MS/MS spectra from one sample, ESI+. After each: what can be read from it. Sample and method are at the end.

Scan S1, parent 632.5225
<mz>117.0709</mz><i>32</i>
<mz>119.0840</mz><i>31</i>
<mz>129.0701</mz><i>44</i> (C10H9+)
<mz>131.0853</mz><i>46</i> (C10H11+)
<mz>135.1214</mz><i>33</i>
<mz>143.0835</mz><i>32</i>
<mz>145.1022</mz><i>51</i> (C11H13+)
<mz>147.1200</mz><i>29</i>
<mz>155.0899</mz><i>30</i>
<mz>159.1124</mz><i>29</i>
<mz>161.1320</mz><i>33</i>
<mz>185.1302</mz><i>43</i>
<mz>187.1450</mz><i>36</i>
<mz>199.1502</mz><i>65</i>
<mz>201.1623</mz><i>90</i> (C15H21+)
<mz>267.2116</mz><i>159</i> (C20H27+)
<mz>285.2221</mz><i>196</i> (C20H29O+)
<mz>313.2742</mz><i>999</i> (C19H37O3+)
<mz>359.2614</mz><i>192</i>
<mz>597.4907</mz><i>217</i> (C39H65O4+ (loss of H2O + NH3))
<mz>615.4979</mz><i>287</i> (C39H67O5+ (loss of NH3))
<mz>632.5248</mz><i>733</i> (precursor)
What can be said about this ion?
Fragments are those of a diacylglycerol. Mass fits DG 16:0_20:5, C39H66O5, as [M+NH4]+. Chain lengths come from the fragments; sn-positions and double-bond positions are open. RT = 7.2 min

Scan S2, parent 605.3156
<mz>159.0802</mz><i>44</i> (C11H11O+)
<mz>193.0410</mz><i>43</i>
<mz>213.1634</mz><i>73</i> (C16H21+)
<mz>215.1425</mz><i>130</i> (C15H19O+)
<mz>223.0512</mz><i>172</i>
<mz>225.0675</mz><i>42</i>
<mz>241.0625</mz><i>91</i>
<mz>243.1744</mz><i>79</i> (C17H23O+)
<mz>271.2052</mz><i>319</i> (C19H27O+)
<mz>279.1138</mz><i>432</i>
<mz>297.1252</mz><i>150</i>
<mz>335.1769</mz><i>475</i>
<mz>343.0865</mz><i>118</i>
<mz>353.1885</mz><i>44</i>
<mz>361.0973</mz><i>79</i>
<mz>399.1493</mz><i>54</i>
<mz>417.1598</mz><i>53</i>
<mz>437.1286</mz><i>65</i>
<mz>493.1909</mz><i>154</i>
<mz>549.2540</mz><i>202</i>
<mz>603.3927</mz><i>48</i>
<mz>605.3148</mz><i>999</i> (precursor)
Identity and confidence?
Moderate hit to Bis (2,4-di-tert-butylphenyl) pentaerythritol diphosphite, CC(C)(C)c1ccc(OP2OCC3(CO2)COP(Oc2ccc(C(C)(C)C)cc2C(C)(C)C)OC3)c(C(C)(C)C)c1; C33H50O6P2 as [M+H]+. The formula is firmer than the structure. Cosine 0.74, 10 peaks. RT = 7.2 min

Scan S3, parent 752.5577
<mz>203.1794</mz><i>22</i> (C15H23+)
<mz>269.2273</mz><i>19</i>
<mz>294.3157</mz><i>19</i>
<mz>307.3008</mz><i>26</i> (C21H39O+)
<mz>361.2742</mz><i>495</i> (C23H37O3+)
<mz>392.2932</mz><i>354</i>
<mz>466.3297</mz><i>15</i>
<mz>484.2834</mz><i>64</i> (C25H43NO6P+)
<mz>579.5381</mz><i>20</i>
<mz>601.5160</mz><i>12</i>
<mz>611.5405</mz><i>218</i> (C41H71O3+ (loss of C2H8NO4P))
<mz>690.5399</mz><i>10</i>
<mz>699.4877</mz><i>10</i>
<mz>734.5497</mz><i>32</i> (C43H77NO6P+ (loss of H2O))
<mz>742.5398</mz><i>93</i>
<mz>750.1608</mz><i>15</i>
<mz>752.5599</mz><i>999</i> (precursor)
What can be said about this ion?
Composition C43H79NO7P+; not identified further. RT = 7.3 min

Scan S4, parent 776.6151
<mz>184.0737</mz><i>202</i> (C5H15NO4P+)
<mz>385.2760</mz><i>91</i>
<mz>392.2943</mz><i>46</i>
<mz>508.2869</mz><i>6</i>
<mz>578.5803</mz><i>7</i>
<mz>605.5541</mz><i>152</i>
<mz>635.5427</mz><i>28</i>
<mz>733.5175</mz><i>8</i>
<mz>740.6320</mz><i>19</i>
<mz>758.5784</mz><i>69</i>
<mz>774.1454</mz><i>9</i>
<mz>776.6129</mz><i>999</i> (precursor)
Which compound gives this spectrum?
phosphatidylcholine; PC 35:0; C43H86NO8P; [M+H]+. Sum composition; the individual chains are not resolved. RT = 7.3 min

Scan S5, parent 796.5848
<mz>184.0743</mz><i>35</i>
<mz>655.5671</mz><i>999</i> (C43H75O4+ (loss of C2H8NO4P))
<mz>776.6198</mz><i>171</i>
<mz>796.5883</mz><i>896</i> (precursor)
What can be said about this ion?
phosphatidylethanolamine; PE 40:4; C45H82NO8P; [M+H]+. Sum composition; the individual chains are not resolved. RT = 7.3 min

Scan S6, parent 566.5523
<mz>252.2684</mz><i>146</i> (C17H34N+)
<mz>264.2682</mz><i>903</i> (C18H34N+)
<mz>282.2789</mz><i>222</i> (C18H36NO+)
<mz>284.2944</mz><i>38</i>
<mz>518.5307</mz><i>79</i> (C35H68NO+ (loss of CH4O2))
<mz>530.5294</mz><i>257</i> (C36H68NO+ (loss of 2 H2O))
<mz>546.7958</mz><i>22</i>
<mz>548.5394</mz><i>999</i> (C36H70NO2+ (loss of H2O))
<mz>566.5500</mz><i>286</i> (precursor)
What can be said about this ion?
[M+H]+ of Cer 18:1;O2/18:0, C36H71NO3 (rule-based lipid annotation). RT = 7.4 min

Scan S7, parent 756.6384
<mz>264.2676</mz><i>130</i> (C18H34N+)
<mz>363.2895</mz><i>27</i>
<mz>364.2917</mz><i>39</i>
<mz>365.2969</mz><i>26</i>
<mz>548.5363</mz><i>111</i> (C36H70NO2+)
<mz>576.5729</mz><i>60</i> (C38H74NO2+ (loss of C6H12O6))
<mz>615.5607</mz><i>85</i> (C37H75O6+ (loss of C7H11NO2))
<mz>624.6053</mz><i>999</i> (C43H78NO+ (loss of CH8O7))
<mz>738.6255</mz><i>110</i> (C44H84NO7+ (loss of H2O))
Which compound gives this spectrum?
Lipid HexCer 38:1;O2 (C44H85NO8, [M+H]+); chains and positions are not fixed. RT = 7.4 min

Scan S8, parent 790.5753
<mz>184.0727</mz><i>512</i> (C5H15NO4P+)
<mz>185.0763</mz><i>128</i>
<mz>186.0771</mz><i>50</i>
<mz>385.2736</mz><i>144</i>
<mz>406.3065</mz><i>75</i> (C21H45NO4P+)
<mz>579.5378</mz><i>26</i>
<mz>601.5167</mz><i>63</i> (C39H69O4+ (loss of C7H12NO3P))
<mz>605.5467</mz><i>82</i>
<mz>624.6052</mz><i>74</i> (C43H78NO+ (loss of C3H3O6P))
<mz>632.5669</mz><i>259</i>
<mz>643.5686</mz><i>32</i>
<mz>649.5450</mz><i>64</i>
<mz>725.5087</mz><i>130</i>
<mz>738.6275</mz><i>21</i>
<mz>756.5762</mz><i>98</i>
<mz>773.6464</mz><i>455</i>
<mz>784.5027</mz><i>31</i>
<mz>784.5837</mz><i>999</i>
<mz>788.1049</mz><i>39</i>
Best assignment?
[M+H]+ of PC O-38:7, C46H80NO7P (rule-based lipid annotation). RT = 7.4 min

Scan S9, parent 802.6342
<mz>184.0730</mz><i>176</i> (C5H15NO4P+)
<mz>656.5664</mz><i>5</i>
<mz>657.5728</mz><i>48</i>
<mz>739.5259</mz><i>6</i>
<mz>759.5297</mz><i>8</i>
<mz>784.5796</mz><i>17</i>
<mz>790.6236</mz><i>138</i>
<mz>798.5237</mz><i>8</i>
<mz>798.5969</mz><i>111</i>
<mz>800.0689</mz><i>6</i>
<mz>802.6296</mz><i>999</i> (precursor)
Identity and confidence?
Lipid: PC 37:1 (C45H88NO8P, [M+H]+). Sum composition; the individual chains are not resolved. RT = 7.4 min

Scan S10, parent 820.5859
<mz>184.0718</mz><i>32</i>
<mz>663.4970</mz><i>999</i> (C36H72O8P+ (loss of C11H11N))
<mz>679.5670</mz><i>842</i> (C45H75O4+ (loss of C2H8NO4P))
<mz>762.6019</mz><i>164</i>
<mz>820.5881</mz><i>975</i> (precursor)
What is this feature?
Lipid: PE 42:6 (C47H82NO8P, [M+H]+). RT = 7.4 min

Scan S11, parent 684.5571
<mz>293.2256</mz><i>40</i>
<mz>311.2376</mz><i>70</i> (C22H31O+)
<mz>339.2897</mz><i>486</i> (C21H39O3+)
<mz>385.2761</mz><i>82</i> (C25H37O3+)
<mz>639.4974</mz><i>999</i> (C41H67O5+ (loss of C2H7N))
<mz>649.5152</mz><i>95</i> (C43H69O4+ (loss of H2O + NH3))
<mz>667.5258</mz><i>122</i> (C43H71O5+ (loss of NH3))
<mz>675.5683</mz><i>474</i>
<mz>684.5573</mz><i>617</i> (precursor)
What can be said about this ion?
Head-group and chain ions give diacylglycerol: DG 18:1_22:6, C43H70O5, [M+NH4]+. RT = 7.5 min

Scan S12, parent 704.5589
<mz>294.3162</mz><i>22</i>
<mz>307.3005</mz><i>36</i> (C21H39O+)
<mz>313.2743</mz><i>577</i> (C19H37O3+)
<mz>339.2918</mz><i>44</i>
<mz>341.3051</mz><i>12</i>
<mz>392.2938</mz><i>384</i> (C20H43NO4P+)
<mz>436.2834</mz><i>52</i> (C21H43NO6P+)
<mz>466.3289</mz><i>15</i>
<mz>563.5417</mz><i>219</i> (C37H71O3+ (loss of C2H8NO4P))
<mz>639.5003</mz><i>74</i>
<mz>649.5202</mz><i>17</i>
<mz>667.5307</mz><i>17</i>
<mz>675.5717</mz><i>33</i>
<mz>684.5591</mz><i>75</i>
<mz>686.5498</mz><i>26</i> (C39H77NO6P+ (loss of H2O))
<mz>704.5604</mz><i>999</i> (precursor)
What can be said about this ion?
Composition C39H79NO7P+; not identified further. RT = 7.5 min

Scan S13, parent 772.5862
<mz>184.0730</mz><i>794</i> (C5H15NO4P+)
<mz>239.2380</mz><i>21</i>
<mz>257.2469</mz><i>24</i>
<mz>294.3168</mz><i>72</i> (C20H40N+)
<mz>307.3006</mz><i>59</i> (C21H39O+)
<mz>313.2747</mz><i>999</i> (C19H37O3+)
<mz>341.3071</mz><i>31</i>
<mz>392.2950</mz><i>410</i>
<mz>436.2818</mz><i>27</i>
<mz>466.3304</mz><i>21</i>
<mz>504.3481</mz><i>21</i>
<mz>563.5408</mz><i>246</i> (C37H71O3+)
<mz>631.5662</mz><i>528</i> (C41H75O4+ (loss of C2H8NO4P))
<mz>686.5500</mz><i>35</i>
<mz>704.5617</mz><i>986</i> (C39H79NO7P+ (loss of C4H4O))
<mz>770.1702</mz><i>23</i>
Identity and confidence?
Composition C43H83NO8P+; not identified further. RT = 7.5 min

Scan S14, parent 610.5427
<mz>149.0228</mz><i>30</i>
<mz>205.0859</mz><i>24</i>
<mz>245.2264</mz><i>26</i>
<mz>250.2529</mz><i>38</i>
<mz>262.2534</mz><i>425</i> (C18H32N+)
<mz>263.2363</mz><i>76</i> (C18H31O+)
<mz>279.1602</mz><i>69</i> (C16H23O4+)
<mz>280.2631</mz><i>59</i> (C18H34NO+)
<mz>311.2574</mz><i>22</i>
<mz>313.2740</mz><i>799</i> (C19H37O3+)
<mz>337.2744</mz><i>736</i> (C21H37O3+)
<mz>339.2916</mz><i>32</i>
<mz>355.0714</mz><i>44</i>
<mz>391.2868</mz><i>51</i>
<mz>478.3907</mz><i>28</i>
<mz>556.5493</mz><i>64</i>
<mz>574.5562</mz><i>853</i>
<mz>575.5029</mz><i>999</i> (C37H67O4+ (loss of H2O + NH3))
<mz>593.5133</mz><i>86</i> (C37H69O5+ (loss of NH3))
<mz>610.5406</mz><i>861</i> (precursor)
What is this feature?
Composition C37H72NO5+; not identified further. RT = 7.5 min

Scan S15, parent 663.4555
<mz>327.0779</mz><i>13</i>
<mz>339.2904</mz><i>42</i>
<mz>383.1408</mz><i>39</i> (C22H24O4P+)
<mz>439.2030</mz><i>121</i> (C26H32O4P+)
<mz>495.2647</mz><i>365</i> (C30H40O4P+ (loss of C12H24))
<mz>551.3272</mz><i>409</i> (C34H48O4P+ (loss of C8H16))
<mz>607.3893</mz><i>544</i> (C38H56O4P+ (loss of C4H8))
<mz>615.5057</mz><i>18</i>
<mz>625.5228</mz><i>14</i>
<mz>643.5314</mz><i>27</i>
<mz>660.5563</mz><i>59</i>
<mz>661.3347</mz><i>15</i>
<mz>663.4510</mz><i>999</i> (precursor)
What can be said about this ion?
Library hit: Tris(2,4-di-tert-butylphenyl)phosphate; C42H63O4P; [M+H]+; CC(C)(C)c1ccc(OP(=O)(Oc2ccc(C(C)(C)C)cc2C(C)(C)C)Oc2ccc(C(C)(C)C)cc2C(C)(C)C)c(C(C)(C)C)c1. Stereochemistry is not determined. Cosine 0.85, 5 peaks. RT = 7.6 min

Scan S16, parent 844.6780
<mz>184.0730</mz><i>553</i> (C5H15NO4P+)
<mz>754.5418</mz><i>26</i>
<mz>788.6119</mz><i>47</i> (C44H87NO8P+ (loss of C4H8))
<mz>795.6733</mz><i>36</i>
<mz>813.5966</mz><i>31</i>
<mz>813.6843</mz><i>999</i>
<mz>844.6786</mz><i>125</i> (precursor)
What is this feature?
Lipid: PC 40:1 (C48H94NO8P, [M+H]+). RT = 7.6 min

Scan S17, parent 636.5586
<mz>239.2367</mz><i>16</i>
<mz>264.2675</mz><i>40</i> (C18H34N+)
<mz>271.2411</mz><i>61</i> (C20H31+)
<mz>289.2523</mz><i>182</i> (C20H33O+)
<mz>301.1406</mz><i>17</i>
<mz>302.1431</mz><i>21</i>
<mz>313.2728</mz><i>671</i> (C19H37O3+)
<mz>337.2714</mz><i>16</i>
<mz>345.2763</mz><i>18</i>
<mz>363.2890</mz><i>606</i> (C23H39O3+)
<mz>544.5399</mz><i>15</i>
<mz>562.5532</mz><i>144</i> (C37H72NO2+ (loss of C2H2O3))
<mz>580.5490</mz><i>60</i>
<mz>601.5200</mz><i>564</i> (C39H69O4+ (loss of H2O + NH3))
<mz>612.5980</mz><i>28</i>
<mz>619.5289</mz><i>459</i> (C39H71O5+ (loss of NH3))
<mz>623.4954</mz><i>15</i>
<mz>623.6188</mz><i>66</i>
<mz>636.5560</mz><i>999</i> (precursor)
Annotation?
Composition C39H74NO5+; not identified further. RT = 7.7 min

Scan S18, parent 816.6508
<mz>184.0723</mz><i>165</i> (C5H15NO4P+)
<mz>641.5883</mz><i>72</i> (C43H77O3+ (loss of C3H14NO5P))
<mz>721.5074</mz><i>36</i>
<mz>782.6004</mz><i>118</i> (C45H85NO7P+ (loss of CH6O))
<mz>814.0366</mz><i>13</i>
<mz>816.6461</mz><i>999</i> (precursor)
Annotation?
Fragments are those of a phosphatidylcholine. Mass fits PC 38:1, C46H90NO8P, as [M+H]+. Only the total of carbons and double bonds is known. RT = 7.7 min

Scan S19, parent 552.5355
<mz>252.2705</mz><i>22</i>
<mz>264.2670</mz><i>999</i> (C18H34N+)
<mz>282.2777</mz><i>289</i> (C18H36NO+)
<mz>301.1459</mz><i>24</i>
<mz>391.2896</mz><i>79</i>
<mz>413.2648</mz><i>524</i>
<mz>449.3394</mz><i>293</i>
<mz>478.3891</mz><i>288</i>
<mz>478.4964</mz><i>20</i>
<mz>516.5186</mz><i>26</i>
<mz>534.5204</mz><i>410</i> (C35H68NO2+ (loss of H2O))
<mz>552.5330</mz><i>796</i> (precursor)
Annotation?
Fragments are those of a ceramide. Mass fits Cer 18:1;O2/17:0, C35H69NO3, as [M+H]+. Double-bond positions are not determined. RT = 7.7 min

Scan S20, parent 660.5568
<mz>201.1634</mz><i>31</i>
<mz>264.2682</mz><i>85</i> (C18H34N+)
<mz>267.2115</mz><i>56</i> (C20H27+)
<mz>282.2784</mz><i>22</i>
<mz>285.2198</mz><i>83</i> (C20H29O+)
<mz>313.2723</mz><i>29</i>
<mz>341.3044</mz><i>375</i> (C21H41O3+)
<mz>359.2555</mz><i>82</i> (C23H35O3+)
<mz>413.2692</mz><i>42</i>
<mz>449.3400</mz><i>25</i>
<mz>534.5223</mz><i>60</i> (C35H68NO2+ (loss of C6H6O3))
<mz>552.5347</mz><i>136</i> (C35H70NO3+ (loss of C6H4O2))
<mz>552.6334</mz><i>233</i>
<mz>625.5185</mz><i>114</i> (C41H69O4+ (loss of H2O + NH3))
<mz>641.5129</mz><i>999</i>
<mz>643.5280</mz><i>164</i> (C41H71O5+ (loss of NH3))
<mz>660.5564</mz><i>424</i> (precursor)
What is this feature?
Level 3: DG 18:0_20:5 | C41H70O5 | [M+NH4]+. Double-bond positions are not determined. RT = 7.8 min

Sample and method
Species: Mus musculus
Sex: male
Method: QTOF positive mode
Time: 1 year old
Material: retinal tissue
Genotype: ABCA1/ABCG1 double knockout, RPE specific (Tyrosinase Cre)
Study: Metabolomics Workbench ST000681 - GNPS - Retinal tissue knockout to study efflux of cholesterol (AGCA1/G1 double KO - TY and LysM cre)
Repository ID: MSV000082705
